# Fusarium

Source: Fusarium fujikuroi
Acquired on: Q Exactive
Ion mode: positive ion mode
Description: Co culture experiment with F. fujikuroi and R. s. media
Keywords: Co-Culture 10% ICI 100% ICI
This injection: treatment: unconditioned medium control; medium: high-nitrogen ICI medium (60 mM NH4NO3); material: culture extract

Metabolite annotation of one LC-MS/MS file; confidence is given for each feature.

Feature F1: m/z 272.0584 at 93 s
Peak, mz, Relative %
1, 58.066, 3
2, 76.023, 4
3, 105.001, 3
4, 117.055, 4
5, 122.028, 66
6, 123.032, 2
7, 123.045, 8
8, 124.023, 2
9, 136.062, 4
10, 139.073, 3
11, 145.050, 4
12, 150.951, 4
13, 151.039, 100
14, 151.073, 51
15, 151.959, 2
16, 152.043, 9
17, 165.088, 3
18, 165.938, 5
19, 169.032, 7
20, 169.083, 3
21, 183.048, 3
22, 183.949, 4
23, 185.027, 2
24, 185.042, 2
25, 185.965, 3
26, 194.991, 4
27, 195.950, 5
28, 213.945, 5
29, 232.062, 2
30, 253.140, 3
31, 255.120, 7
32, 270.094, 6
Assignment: Ion C11H14NO5S+, likely [M+H]+ of C11H13NO5S; structure open. Likely class: Carboxylic acids and derivatives.
Annotated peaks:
  m/z 122.028 C3H8NO2S+ loss of C8H6O3
  m/z 123.045 C7H7O2+ loss of C4H7NO3S
  m/z 145.050 C6H9O4+ loss of C5H5NOS
  m/z 151.039 C8H7O3+ loss of C3H7NO2S
  m/z 169.032 C8H9O2S+ loss of C3H5NO3

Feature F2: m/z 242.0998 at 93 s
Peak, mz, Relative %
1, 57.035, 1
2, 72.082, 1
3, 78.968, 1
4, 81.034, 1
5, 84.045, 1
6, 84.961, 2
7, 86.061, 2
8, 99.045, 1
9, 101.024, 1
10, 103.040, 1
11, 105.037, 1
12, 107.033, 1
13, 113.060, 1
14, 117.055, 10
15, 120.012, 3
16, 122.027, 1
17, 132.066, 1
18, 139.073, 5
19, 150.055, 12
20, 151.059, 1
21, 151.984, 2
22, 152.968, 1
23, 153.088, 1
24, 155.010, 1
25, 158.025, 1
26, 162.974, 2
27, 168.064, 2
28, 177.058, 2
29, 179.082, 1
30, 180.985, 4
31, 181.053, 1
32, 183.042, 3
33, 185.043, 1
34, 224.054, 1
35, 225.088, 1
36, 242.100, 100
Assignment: Ion C9H17NNaO5+, likely [M+Na]+ of C9H17NO5; structure open. Likely class: Carboxylic acids and derivatives. Another ion of the same compound would help confirm this.
Annotated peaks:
  m/z 57.035 C3H5O+ loss of C6H12NNaO4
  m/z 72.082 C4H10N+ loss of C5H7NaO5
  m/z 81.034 C5H5O+ loss of C4H12NNaO4
  m/z 84.045 C4H6NO+ loss of C5H11NaO4
  m/z 86.061 C4H8NO+ loss of C5H9NaO4
  m/z 99.045 C5H7O2+ loss of C4H10NNaO3
  m/z 101.024 C4H5O3+ loss of C5H12NNaO2
  m/z 103.040 C4H7O3+ loss of C5H10NNaO2
  m/z 113.060 C6H9O2+ loss of C3H8NNaO3
  m/z 117.055 C5H9O3+ loss of C4H8NNaO2
  m/z 132.066 C5H10NO3+ loss of C4H7NaO2
  m/z 139.073 C6H12NaO2+ loss of C3H5NO3
  m/z 150.055 C8H8NO2+ loss of CH9NaO3
  m/z 153.088 C7H14NaO2+ loss of C2H3NO3
  m/z 168.064 C6H11NNaO3+ loss of C3H6O2
  m/z 185.043 C6H10NaO5+ loss of C3H7N
  m/z 242.100 precursor

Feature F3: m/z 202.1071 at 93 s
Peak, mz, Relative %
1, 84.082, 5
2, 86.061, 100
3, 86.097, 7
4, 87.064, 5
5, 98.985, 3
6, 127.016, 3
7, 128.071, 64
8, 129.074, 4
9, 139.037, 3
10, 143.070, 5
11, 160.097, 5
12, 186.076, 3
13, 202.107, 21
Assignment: Ion formula C9H16NO4+; adduct and structure open.
Annotated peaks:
  m/z 84.082 C5H10N+ loss of C4H6O4
  m/z 86.061 C4H8NO+ loss of C5H8O3
  m/z 86.097 C5H12N+ loss of C4H4O4
  m/z 128.071 C6H10NO2+ loss of C3H6O2
  m/z 160.097 C7H14NO3+ loss of C2H2O
  m/z 202.107 precursor

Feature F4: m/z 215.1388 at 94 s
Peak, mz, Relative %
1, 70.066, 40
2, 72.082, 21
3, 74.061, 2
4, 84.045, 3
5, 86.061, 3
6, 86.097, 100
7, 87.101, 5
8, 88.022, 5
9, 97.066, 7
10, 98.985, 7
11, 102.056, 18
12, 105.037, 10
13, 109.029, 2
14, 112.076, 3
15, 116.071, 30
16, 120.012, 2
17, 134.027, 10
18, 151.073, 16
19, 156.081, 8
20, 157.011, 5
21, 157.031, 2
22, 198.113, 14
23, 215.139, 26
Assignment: Ion formula C10H19N2O3+; adduct and structure open. Likely class: Carboxylic acids and derivatives.
Annotated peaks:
  m/z 70.066 C4H8N+ loss of C6H11NO3
  m/z 72.082 C4H10N+ loss of C6H9NO3
  m/z 86.097 C5H12N+ loss of C5H7NO3
  m/z 97.066 C6H9O+ loss of C4H10N2O2
  m/z 102.056 C4H8NO2+ loss of C6H11NO
  m/z 116.071 C5H10NO2+ loss of C5H9NO
  m/z 198.113 C10H16NO3+ loss of NH3
  m/z 215.139 precursor

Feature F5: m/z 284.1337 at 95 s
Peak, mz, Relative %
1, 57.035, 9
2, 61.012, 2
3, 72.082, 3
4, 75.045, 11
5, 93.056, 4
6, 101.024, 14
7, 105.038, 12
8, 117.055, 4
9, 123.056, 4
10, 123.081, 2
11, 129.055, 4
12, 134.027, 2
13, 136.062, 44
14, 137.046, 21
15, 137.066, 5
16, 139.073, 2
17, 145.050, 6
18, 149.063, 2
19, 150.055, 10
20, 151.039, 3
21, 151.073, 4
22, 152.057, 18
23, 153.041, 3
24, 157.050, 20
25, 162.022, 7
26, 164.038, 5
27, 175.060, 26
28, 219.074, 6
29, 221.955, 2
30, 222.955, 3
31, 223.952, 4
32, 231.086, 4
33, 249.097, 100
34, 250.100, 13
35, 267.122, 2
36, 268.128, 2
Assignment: Ion C10H22NO8+, likely [M+NH4]+ of C10H18O8; structure open.
Annotated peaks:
  m/z 57.035 C3H5O+
  m/z 75.045 C3H7O2+
  m/z 93.056 C3H9O3+ loss of C7H13NO5
  m/z 101.024 C4H5O3+ loss of C6H17NO5
  m/z 117.055 C5H9O3+ loss of C5H13NO5
  m/z 129.055 C6H9O3+ loss of C4H13NO5
  m/z 145.050 C6H9O4+ loss of C4H13NO4
  m/z 150.055 C8H8NO2+ loss of C2H14O6
  m/z 152.057 C4H10NO5+ loss of C6H12O3
  m/z 157.050 C7H9O4+ loss of C3H13NO4
  m/z 175.060 C7H11O5+ loss of C3H11NO3
  m/z 231.086 C10H15O6+ loss of 2 H2O + NH3
  m/z 249.097 C10H17O7+ loss of H2O + NH3
Possible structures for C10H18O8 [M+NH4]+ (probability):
  0.16 bis(2,3-dihydroxypropyl) butanedioate, O=C(CCC(=O)OCC(O)CO)OCC(O)CO
  0.03 bis(1,3-dihydroxypropan-2-yl) butanedioate, O=C(CCC(=O)OC(CO)CO)OC(CO)CO
  0.81 none of these

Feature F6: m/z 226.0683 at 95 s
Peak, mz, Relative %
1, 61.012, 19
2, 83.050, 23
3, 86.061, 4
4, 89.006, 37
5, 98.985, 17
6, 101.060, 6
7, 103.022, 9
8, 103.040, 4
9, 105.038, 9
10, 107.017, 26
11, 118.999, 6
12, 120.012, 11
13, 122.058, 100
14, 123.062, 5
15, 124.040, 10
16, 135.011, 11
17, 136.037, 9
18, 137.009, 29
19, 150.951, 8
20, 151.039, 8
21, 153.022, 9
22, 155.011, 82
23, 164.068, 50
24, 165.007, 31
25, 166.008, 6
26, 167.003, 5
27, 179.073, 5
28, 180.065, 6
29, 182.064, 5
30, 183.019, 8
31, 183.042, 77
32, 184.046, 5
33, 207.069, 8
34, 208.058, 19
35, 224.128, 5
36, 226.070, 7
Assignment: Ion formula C8H13NNaO5+; adduct and structure open. Another ion of the same compound would help confirm this.
Annotated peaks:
  m/z 83.050 C5H7O+ loss of C3H6NNaO4
  m/z 86.061 C4H8NO+ loss of C4H5NaO4
  m/z 101.060 C5H9O2+ loss of C3H4NNaO3
  m/z 103.040 C4H7O3+ loss of C4H6NNaO2
  m/z 118.999 C3H3O5+ loss of C5H10NNa
  m/z 122.058 C5H9NNaO+ loss of C3H4O4
  m/z 124.040 C6H6NO2+ loss of C2H7NaO3
  m/z 136.037 C5H7NNaO2+ loss of C3H6O3
  m/z 151.039 C8H7O3+ loss of H6NNaO2
  m/z 164.068 C7H11NNaO2+ loss of CH2O3
  m/z 180.065 C7H11NNaO3+ loss of CH2O2
  m/z 208.058 C8H11NNaO4+ loss of H2O
  m/z 226.070 precursor

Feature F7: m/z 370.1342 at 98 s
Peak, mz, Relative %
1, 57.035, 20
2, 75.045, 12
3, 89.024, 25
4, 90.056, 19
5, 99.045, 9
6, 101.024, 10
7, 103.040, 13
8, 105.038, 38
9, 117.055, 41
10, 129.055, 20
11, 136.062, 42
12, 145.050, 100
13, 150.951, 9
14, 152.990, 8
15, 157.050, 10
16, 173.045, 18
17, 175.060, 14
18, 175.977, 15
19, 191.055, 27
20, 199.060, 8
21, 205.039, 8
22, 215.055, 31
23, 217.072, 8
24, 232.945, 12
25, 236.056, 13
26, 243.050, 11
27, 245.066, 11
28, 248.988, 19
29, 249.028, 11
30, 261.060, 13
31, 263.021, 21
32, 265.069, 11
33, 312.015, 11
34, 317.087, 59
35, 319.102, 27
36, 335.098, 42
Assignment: Ion C13H24NO11+, likely [M+NH4]+ of C13H20O11; structure open.
Annotated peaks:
  m/z 57.035 C3H5O+
  m/z 75.045 C3H7O2+
  m/z 89.024 C3H5O3+
  m/z 99.045 C5H7O2+
  m/z 101.024 C4H5O3+
  m/z 103.040 C4H7O3+
  m/z 117.055 C5H9O3+
  m/z 129.055 C6H9O3+
  m/z 145.050 C6H9O4+
  m/z 157.050 C7H9O4+
  m/z 173.045 C7H9O5+ loss of C6H15NO6
  m/z 175.060 C7H11O5+ loss of C6H13NO6
  m/z 191.055 C7H11O6+ loss of C6H13NO5
  m/z 199.060 C9H11O5+ loss of C4H13NO6
  m/z 217.072 C9H13O6+ loss of C4H11NO5
  m/z 236.056 C11H10NO5+ loss of C2H14O6
  m/z 243.050 C10H11O7+ loss of C3H13NO4
  m/z 245.066 C10H13O7+ loss of C3H11NO4
  m/z 261.060 C10H13O8+ loss of C3H11NO3
  m/z 317.087 C13H17O9+ loss of 2 H2O + NH3
  m/z 335.098 C13H19O10+ loss of H2O + NH3

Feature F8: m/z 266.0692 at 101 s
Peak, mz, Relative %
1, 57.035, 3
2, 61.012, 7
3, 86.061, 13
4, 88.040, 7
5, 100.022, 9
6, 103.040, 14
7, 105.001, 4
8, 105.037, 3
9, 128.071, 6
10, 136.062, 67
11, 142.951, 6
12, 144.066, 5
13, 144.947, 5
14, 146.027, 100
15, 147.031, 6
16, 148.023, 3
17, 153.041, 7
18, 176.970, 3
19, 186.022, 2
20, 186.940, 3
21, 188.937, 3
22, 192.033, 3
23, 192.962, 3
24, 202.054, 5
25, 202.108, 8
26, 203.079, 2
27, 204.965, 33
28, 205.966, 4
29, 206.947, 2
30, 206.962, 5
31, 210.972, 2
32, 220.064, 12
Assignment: Ion C9H16NO6S+, likely [M+H]+ of C9H15NO6S; structure open. Likely class: Carboxylic acids and derivatives.
Annotated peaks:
  m/z 61.012 C2H5S+
  m/z 86.061 C4H8NO+ loss of C5H8O5S
  m/z 88.040 C3H6NO2+ loss of C6H10O4S
  m/z 100.022 C4H6NS+ loss of C5H10O6
  m/z 103.040 C4H7O3+ loss of C5H9NO3S
  m/z 128.071 C6H10NO2+ loss of C3H6O4S
  m/z 144.066 C6H10NO3+ loss of C3H6O3S
  m/z 146.027 C5H8NO2S+ loss of C4H8O4
  m/z 153.041 C4H9O6+ loss of C5H7NS
  m/z 202.054 C8H12NO3S+ loss of CH2O2 + H2O
  m/z 202.108 C9H16NO4+ loss of O2S
  m/z 220.064 C8H14NO4S+ loss of CH2O2

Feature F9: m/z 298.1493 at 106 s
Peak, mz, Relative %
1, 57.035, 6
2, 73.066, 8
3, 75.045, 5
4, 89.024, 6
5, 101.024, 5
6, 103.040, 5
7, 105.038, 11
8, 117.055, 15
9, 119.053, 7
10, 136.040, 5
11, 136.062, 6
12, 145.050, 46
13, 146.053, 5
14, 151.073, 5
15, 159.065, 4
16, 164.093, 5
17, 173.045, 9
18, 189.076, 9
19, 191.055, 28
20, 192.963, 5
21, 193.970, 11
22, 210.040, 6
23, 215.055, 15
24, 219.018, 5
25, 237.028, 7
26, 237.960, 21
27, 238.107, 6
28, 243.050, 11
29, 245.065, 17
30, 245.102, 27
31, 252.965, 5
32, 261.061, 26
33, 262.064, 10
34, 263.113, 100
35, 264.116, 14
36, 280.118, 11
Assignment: Ion C11H24NO8+, likely [M+NH4]+ of C11H20O8; structure open.
Annotated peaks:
  m/z 57.035 C3H5O+
  m/z 73.066 C4H9O+
  m/z 75.045 C3H7O2+
  m/z 89.024 C3H5O3+
  m/z 101.024 C4H5O3+ loss of C7H19NO5
  m/z 103.040 C4H7O3+ loss of C7H17NO5
  m/z 117.055 C5H9O3+ loss of C6H15NO5
  m/z 145.050 C6H9O4+ loss of C5H15NO4
  m/z 159.065 C7H11O4+ loss of C4H13NO4
  m/z 164.093 C6H14NO4+ loss of C5H10O4
  m/z 189.076 C8H13O5+ loss of C3H11NO3
  m/z 245.102 C11H17O6+ loss of 2 H2O + NH3
  m/z 263.113 C11H19O7+ loss of H2O + NH3

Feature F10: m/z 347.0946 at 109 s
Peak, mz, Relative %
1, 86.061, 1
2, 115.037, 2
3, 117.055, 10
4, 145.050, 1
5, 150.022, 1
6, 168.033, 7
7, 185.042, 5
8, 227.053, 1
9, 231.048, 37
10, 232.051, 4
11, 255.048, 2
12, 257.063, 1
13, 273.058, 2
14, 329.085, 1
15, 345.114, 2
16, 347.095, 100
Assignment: Ion C12H20NaO10+, likely [M+Na]+ of C12H20O10; structure open.
Annotated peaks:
  m/z 115.037 C3H8NaO3+
  m/z 117.055 C5H9O3+
  m/z 185.042 C6H10NaO5+ loss of C6H10O5
  m/z 231.048 C7H12NaO7+ loss of C5H8O3
  m/z 255.048 C9H12NaO7+ loss of C3H8O3
  m/z 273.058 C9H14NaO8+ loss of C3H6O2
  m/z 347.095 precursor

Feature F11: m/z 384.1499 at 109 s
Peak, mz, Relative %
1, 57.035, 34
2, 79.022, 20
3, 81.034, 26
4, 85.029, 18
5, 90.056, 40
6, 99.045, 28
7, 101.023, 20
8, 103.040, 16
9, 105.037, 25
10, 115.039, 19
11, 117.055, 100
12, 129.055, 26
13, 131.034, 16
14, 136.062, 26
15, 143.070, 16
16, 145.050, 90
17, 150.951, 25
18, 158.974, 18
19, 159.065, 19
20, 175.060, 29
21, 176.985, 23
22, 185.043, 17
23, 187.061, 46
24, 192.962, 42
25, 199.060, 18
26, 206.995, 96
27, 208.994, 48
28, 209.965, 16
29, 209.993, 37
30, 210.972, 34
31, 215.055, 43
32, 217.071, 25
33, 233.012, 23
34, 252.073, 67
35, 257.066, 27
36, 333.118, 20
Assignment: Ion formula C14H26NO11+; adduct and structure open.
Annotated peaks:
  m/z 57.035 C3H5O+
  m/z 81.034 C5H5O+
  m/z 85.029 C4H5O2+
  m/z 99.045 C5H7O2+
  m/z 101.023 C4H5O3+
  m/z 103.040 C4H7O3+
  m/z 115.039 C5H7O3+
  m/z 117.055 C5H9O3+
  m/z 129.055 C6H9O3+
  m/z 131.034 C5H7O4+
  m/z 145.050 C6H9O4+
  m/z 159.065 C7H11O4+
  m/z 175.060 C7H11O5+
  m/z 187.061 C8H11O5+ loss of C6H15NO6
  m/z 192.962 C4HO9+ loss of C10H25NO2
  m/z 199.060 C9H11O5+ loss of C5H15NO6
  m/z 208.994 C5H5O9+ loss of C9H21NO2
  m/z 209.965 C4H2O10+•
  m/z 210.972 C4H3O10+ loss of C10H23NO
  m/z 217.071 C9H13O6+ loss of C5H13NO5
  m/z 252.073 C8H14NO8+ loss of C6H12O3
  m/z 257.066 C11H13O7+ loss of C3H13NO4

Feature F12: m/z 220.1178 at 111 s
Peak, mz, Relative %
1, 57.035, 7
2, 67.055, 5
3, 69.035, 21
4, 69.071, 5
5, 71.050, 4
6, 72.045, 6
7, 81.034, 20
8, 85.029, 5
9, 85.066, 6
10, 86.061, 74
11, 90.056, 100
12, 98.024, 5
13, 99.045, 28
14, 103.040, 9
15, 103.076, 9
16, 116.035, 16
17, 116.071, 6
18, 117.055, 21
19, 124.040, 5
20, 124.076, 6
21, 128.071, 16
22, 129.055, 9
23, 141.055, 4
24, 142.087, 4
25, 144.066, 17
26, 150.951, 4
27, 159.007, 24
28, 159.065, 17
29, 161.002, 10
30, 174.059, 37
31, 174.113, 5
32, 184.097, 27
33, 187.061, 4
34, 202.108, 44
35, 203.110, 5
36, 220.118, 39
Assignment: [M+H]+ of C9H17NO5: pantothenic acid, CC(C)(CO)C(O)C(=O)NCCC(=O)O, or an isomer much like it.
Annotated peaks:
  m/z 57.035 C3H5O+ loss of C6H13NO4
  m/z 67.055 C5H7+ loss of C4H11NO5
  m/z 69.035 C4H5O+ loss of C5H13NO4
  m/z 69.071 C5H9+ loss of C4H9NO5
  m/z 72.045 C3H6NO+ loss of C6H12O4
  m/z 81.034 C5H5O+ loss of C4H13NO4
  m/z 85.029 C4H5O2+ loss of C5H13NO3
  m/z 85.066 C5H9O+ loss of C4H9NO4
  m/z 86.061 C4H8NO+ loss of C5H10O4
  m/z 90.056 C3H8NO2+ loss of C6H10O3
  m/z 98.024 C4H4NO2+ loss of C5H14O3
  m/z 99.045 C5H7O2+ loss of C4H11NO3
  m/z 103.040 C4H7O3+ loss of C5H11NO2
  m/z 103.076 C5H11O2+ loss of C4H7NO3
  m/z 116.035 C4H6NO3+ loss of C5H12O2
  m/z 116.071 C5H10NO2+ loss of C4H8O3
  m/z 117.055 C5H9O3+ loss of C4H9NO2
  m/z 124.040 C6H6NO2+ loss of C3H12O3
  m/z 124.076 C7H10NO+ loss of C2H8O4
  m/z 128.071 C6H10NO2+ loss of C3H8O3
  m/z 129.055 C6H9O3+ loss of C3H9NO2
  m/z 141.055 C7H9O3+ loss of C2H9NO2
  m/z 142.087 C7H12NO2+ loss of C2H6O3
  m/z 144.066 C6H10NO3+ loss of C3H8O2
  m/z 159.065 C7H11O4+ loss of C2H7NO
  m/z 174.113 C8H16NO3+ loss of CH2O2
  m/z 184.097 C9H14NO3+ loss of 2 H2O
  m/z 202.108 C9H16NO4+ loss of H2O
  m/z 220.118 precursor
Possible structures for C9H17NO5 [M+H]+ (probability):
  0.22 pantothenic acid, CC(C)(CO)C(O)C(=O)NCCC(=O)O
  0.03 CC(C)(CO)C(O)C(=O)OCCC(N)=O
  0.75 none of these

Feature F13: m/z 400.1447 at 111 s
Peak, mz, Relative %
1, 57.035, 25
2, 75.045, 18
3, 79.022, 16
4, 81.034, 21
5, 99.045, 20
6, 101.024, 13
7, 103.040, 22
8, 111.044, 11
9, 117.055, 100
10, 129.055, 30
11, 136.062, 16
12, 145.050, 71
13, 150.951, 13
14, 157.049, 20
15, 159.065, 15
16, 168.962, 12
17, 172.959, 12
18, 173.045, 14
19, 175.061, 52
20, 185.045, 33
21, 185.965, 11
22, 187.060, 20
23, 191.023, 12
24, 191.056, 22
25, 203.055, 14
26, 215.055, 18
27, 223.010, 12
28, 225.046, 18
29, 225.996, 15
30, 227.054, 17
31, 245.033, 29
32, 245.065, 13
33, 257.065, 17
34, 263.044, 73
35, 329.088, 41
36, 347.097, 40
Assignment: Ion C14H26NO12+, likely [M+NH4]+ of C14H22O12; structure open.
Annotated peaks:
  m/z 57.035 C3H5O+
  m/z 75.045 C3H7O2+
  m/z 81.034 C5H5O+
  m/z 99.045 C5H7O2+
  m/z 101.024 C4H5O3+
  m/z 103.040 C4H7O3+
  m/z 111.044 C6H7O2+
  m/z 117.055 C5H9O3+
  m/z 129.055 C6H9O3+
  m/z 145.050 C6H9O4+
  m/z 157.049 C7H9O4+
  m/z 159.065 C7H11O4+
  m/z 168.962 C2HO9+
  m/z 173.045 C7H9O5+
  m/z 175.061 C7H11O5+
  m/z 185.045 C8H9O5+
  m/z 187.060 C8H11O5+
  m/z 191.023 C9H5NO4+•
  m/z 191.056 C7H11O6+
  m/z 203.055 C8H11O6+ loss of C6H15NO6
  m/z 215.055 C9H11O6+ loss of C5H15NO6
  m/z 223.010 C6H7O9+ loss of C8H19NO3
  m/z 257.065 C11H13O7+ loss of C3H13NO5
  m/z 329.088 C14H17O9+ loss of H9NO3
  m/z 347.097 C14H19O10+ loss of 2 H2O + NH3

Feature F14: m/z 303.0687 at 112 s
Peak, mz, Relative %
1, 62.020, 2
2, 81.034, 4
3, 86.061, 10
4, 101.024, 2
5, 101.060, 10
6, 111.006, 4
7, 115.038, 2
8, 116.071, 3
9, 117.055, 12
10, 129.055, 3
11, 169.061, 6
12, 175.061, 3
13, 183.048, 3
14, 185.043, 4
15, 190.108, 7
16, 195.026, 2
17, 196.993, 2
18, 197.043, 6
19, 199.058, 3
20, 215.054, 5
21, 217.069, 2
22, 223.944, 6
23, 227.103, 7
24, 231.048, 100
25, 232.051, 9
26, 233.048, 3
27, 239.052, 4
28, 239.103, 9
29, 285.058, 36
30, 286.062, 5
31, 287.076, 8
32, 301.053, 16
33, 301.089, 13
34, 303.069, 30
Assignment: Ion C10H16NaO9+, likely [M+Na]+ of C10H16O9; structure open.
Annotated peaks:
  m/z 101.060 C5H9O2+
  m/z 111.006 C3H4NaO3+ loss of C7H12O6
  m/z 117.055 C5H9O3+ loss of C5H7NaO6
  m/z 197.043 C7H10NaO5+ loss of C3H6O4
  m/z 215.054 C7H12NaO6+ loss of C3H4O3
  m/z 231.048 C7H12NaO7+ loss of C3H4O2
  m/z 285.058 C10H14NaO8+ loss of H2O
  m/z 303.069 precursor

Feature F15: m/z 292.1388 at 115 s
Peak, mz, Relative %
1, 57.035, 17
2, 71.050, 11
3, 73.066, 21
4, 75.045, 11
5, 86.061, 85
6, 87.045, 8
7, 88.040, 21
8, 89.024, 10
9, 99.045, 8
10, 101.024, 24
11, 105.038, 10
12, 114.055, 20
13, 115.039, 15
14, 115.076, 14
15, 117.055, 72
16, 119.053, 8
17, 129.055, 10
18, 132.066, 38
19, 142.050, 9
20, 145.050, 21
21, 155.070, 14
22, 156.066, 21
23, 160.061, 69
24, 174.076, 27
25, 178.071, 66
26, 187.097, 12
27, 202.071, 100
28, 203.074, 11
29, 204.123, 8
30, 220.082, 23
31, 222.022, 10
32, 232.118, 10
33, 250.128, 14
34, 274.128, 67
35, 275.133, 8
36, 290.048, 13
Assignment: Ion C12H22NO7+, likely [M+H]+ of C12H21NO7; structure open. Likely class: Carboxylic acids and derivatives.
Annotated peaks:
  m/z 57.035 C3H5O+
  m/z 71.050 C4H7O+
  m/z 73.066 C4H9O+
  m/z 75.045 C3H7O2+
  m/z 86.061 C4H8NO+
  m/z 87.045 C4H7O2+
  m/z 88.040 C3H6NO2+
  m/z 89.024 C3H5O3+
  m/z 99.045 C5H7O2+ loss of C7H15NO5
  m/z 101.024 C4H5O3+ loss of C8H17NO4
  m/z 114.055 C5H8NO2+ loss of C7H14O5
  m/z 115.039 C5H7O3+ loss of C7H15NO4
  m/z 115.076 C6H11O2+ loss of C6H11NO5
  m/z 117.055 C5H9O3+ loss of C7H13NO4
  m/z 129.055 C6H9O3+ loss of C6H13NO4
  m/z 132.066 C5H10NO3+ loss of C7H12O4
  m/z 142.050 C6H8NO3+ loss of C6H14O4
  m/z 145.050 C6H9O4+ loss of C6H13NO3
  m/z 155.070 C8H11O3+ loss of C4H11NO4
  m/z 156.066 C7H10NO3+ loss of C5H12O4
  m/z 160.061 C6H10NO4+ loss of C6H12O3
  m/z 174.076 C7H12NO4+ loss of C5H10O3
  m/z 178.071 C6H12NO5+ loss of C6H10O2
  m/z 187.097 C9H15O4+ loss of C3H7NO3
  m/z 202.071 C8H12NO5+ loss of C4H10O2
  m/z 204.123 C9H18NO4+ loss of C3H4O3
  m/z 220.082 C8H14NO6+ loss of C4H8O
  m/z 232.118 C10H18NO5+ loss of C2H4O2
  m/z 250.128 C10H20NO6+ loss of C2H2O
  m/z 274.128 C12H20NO6+ loss of H2O

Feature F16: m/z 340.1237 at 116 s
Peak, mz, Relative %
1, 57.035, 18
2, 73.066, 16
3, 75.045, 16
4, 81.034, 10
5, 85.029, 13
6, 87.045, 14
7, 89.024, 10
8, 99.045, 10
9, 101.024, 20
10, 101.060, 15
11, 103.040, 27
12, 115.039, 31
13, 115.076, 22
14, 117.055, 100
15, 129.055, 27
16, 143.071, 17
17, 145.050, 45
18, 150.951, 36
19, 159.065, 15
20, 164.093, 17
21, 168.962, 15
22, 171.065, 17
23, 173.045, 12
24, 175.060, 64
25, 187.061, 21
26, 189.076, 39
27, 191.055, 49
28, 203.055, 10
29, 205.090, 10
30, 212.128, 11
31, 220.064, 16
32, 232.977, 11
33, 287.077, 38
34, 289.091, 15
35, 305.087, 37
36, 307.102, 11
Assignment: Ion C12H22NO10+, likely [M+NH4]+ of C12H18O10; structure open.
Annotated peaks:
  m/z 57.035 C3H5O+
  m/z 73.066 C4H9O+
  m/z 75.045 C3H7O2+
  m/z 81.034 C5H5O+
  m/z 85.029 C4H5O2+
  m/z 87.045 C4H7O2+
  m/z 89.024 C3H5O3+
  m/z 99.045 C5H7O2+
  m/z 101.024 C4H5O3+
  m/z 101.060 C5H9O2+
  m/z 103.040 C4H7O3+
  m/z 115.039 C5H7O3+
  m/z 115.076 C6H11O2+
  m/z 117.055 C5H9O3+
  m/z 129.055 C6H9O3+
  m/z 145.050 C6H9O4+ loss of C6H13NO6
  m/z 159.065 C7H11O4+ loss of C5H11NO6
  m/z 164.093 C6H14NO4+ loss of C6H8O6
  m/z 168.962 C2HO9+ loss of C10H21NO
  m/z 171.065 C8H11O4+ loss of C4H11NO6
  m/z 173.045 C7H9O5+ loss of C5H13NO5
  m/z 175.060 C7H11O5+ loss of C5H11NO5
  m/z 187.061 C8H11O5+ loss of C4H11NO5
  m/z 189.076 C8H13O5+ loss of C4H9NO5
  m/z 191.055 C7H11O6+ loss of C5H11NO4
  m/z 203.055 C8H11O6+ loss of C4H11NO4
  m/z 287.077 C12H15O8+ loss of 2 H2O + NH3
  m/z 305.087 C12H17O9+ loss of H2O + NH3

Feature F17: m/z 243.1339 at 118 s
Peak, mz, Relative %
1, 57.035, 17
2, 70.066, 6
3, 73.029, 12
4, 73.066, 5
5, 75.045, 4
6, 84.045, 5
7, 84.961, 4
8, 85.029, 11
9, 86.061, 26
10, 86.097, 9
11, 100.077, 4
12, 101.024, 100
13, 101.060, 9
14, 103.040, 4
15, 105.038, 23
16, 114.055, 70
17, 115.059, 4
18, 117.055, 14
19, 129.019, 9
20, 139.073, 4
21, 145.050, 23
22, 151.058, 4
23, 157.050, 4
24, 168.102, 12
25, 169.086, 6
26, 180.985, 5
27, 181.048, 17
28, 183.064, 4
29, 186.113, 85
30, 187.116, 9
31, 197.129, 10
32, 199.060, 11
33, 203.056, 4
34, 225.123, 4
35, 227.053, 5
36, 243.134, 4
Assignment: Ion formula C11H19N2O4+; adduct and structure open.
Annotated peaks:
  m/z 57.035 C3H5O+ loss of C8H14N2O3
  m/z 70.066 C4H8N+ loss of C7H11NO4
  m/z 73.029 C3H5O2+ loss of C8H14N2O2
  m/z 73.066 C4H9O+ loss of C7H10N2O3
  m/z 75.045 C3H7O2+ loss of C8H12N2O2
  m/z 84.045 C4H6NO+ loss of C7H13NO3
  m/z 85.029 C4H5O2+ loss of C7H14N2O2
  m/z 86.061 C4H8NO+ loss of C7H11NO3
  m/z 86.097 C5H12N+ loss of C6H7NO4
  m/z 100.077 C5H10NO+ loss of C6H9NO3
  m/z 101.024 C4H5O3+ loss of C7H14N2O
  m/z 101.060 C5H9O2+ loss of C6H10N2O2
  m/z 103.040 C4H7O3+ loss of C7H12N2O
  m/z 114.055 C5H8NO2+ loss of C6H11NO2
  m/z 117.055 C5H9O3+ loss of C6H10N2O
  m/z 129.019 C5H5O4+ loss of C6H14N2
  m/z 145.050 C6H9O4+ loss of C5H10N2
  m/z 168.102 C9H14NO2+ loss of C2H5NO2
  m/z 169.086 C9H13O3+ loss of C2H6N2O
  m/z 186.113 C9H16NO3+ loss of C2H3NO
  m/z 197.129 C10H17N2O2+ loss of CH2O2
  m/z 225.123 C11H17N2O3+ loss of H2O
  m/z 243.134 precursor

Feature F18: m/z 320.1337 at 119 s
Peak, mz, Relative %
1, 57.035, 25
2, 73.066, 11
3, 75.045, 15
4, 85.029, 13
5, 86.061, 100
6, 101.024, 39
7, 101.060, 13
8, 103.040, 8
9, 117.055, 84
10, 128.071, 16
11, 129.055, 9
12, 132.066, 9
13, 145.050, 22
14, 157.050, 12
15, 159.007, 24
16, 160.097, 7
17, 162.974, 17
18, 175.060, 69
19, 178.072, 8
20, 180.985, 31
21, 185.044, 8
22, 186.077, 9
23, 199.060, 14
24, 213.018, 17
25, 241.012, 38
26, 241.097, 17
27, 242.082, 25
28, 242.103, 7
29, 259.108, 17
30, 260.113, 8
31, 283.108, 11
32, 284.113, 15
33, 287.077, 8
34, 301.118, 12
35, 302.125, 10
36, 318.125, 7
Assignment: Tentative composition C13H22NO8+.
Annotated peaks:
  m/z 57.035 C3H5O+
  m/z 73.066 C4H9O+
  m/z 75.045 C3H7O2+
  m/z 85.029 C4H5O2+
  m/z 86.061 C4H8NO+
  m/z 101.024 C4H5O3+
  m/z 101.060 C5H9O2+
  m/z 103.040 C4H7O3+
  m/z 117.055 C5H9O3+
  m/z 128.071 C6H10NO2+ loss of C7H12O6
  m/z 129.055 C6H9O3+ loss of C7H13NO5
  m/z 132.066 C5H10NO3+ loss of C8H12O5
  m/z 145.050 C6H9O4+ loss of C7H13NO4
  m/z 157.050 C7H9O4+ loss of C6H13NO4
  m/z 160.097 C7H14NO3+ loss of C6H8O5
  m/z 175.060 C7H11O5+ loss of C6H11NO3
  m/z 178.072 C6H12NO5+ loss of C7H10O3
  m/z 186.077 C8H12NO4+ loss of C5H10O4
  m/z 199.060 C9H11O5+ loss of C4H11NO3
  m/z 241.097 C11H15NO5+•
  m/z 284.113 C13H18NO6+ loss of 2 H2O
  m/z 302.125 C13H20NO7+ loss of H2O
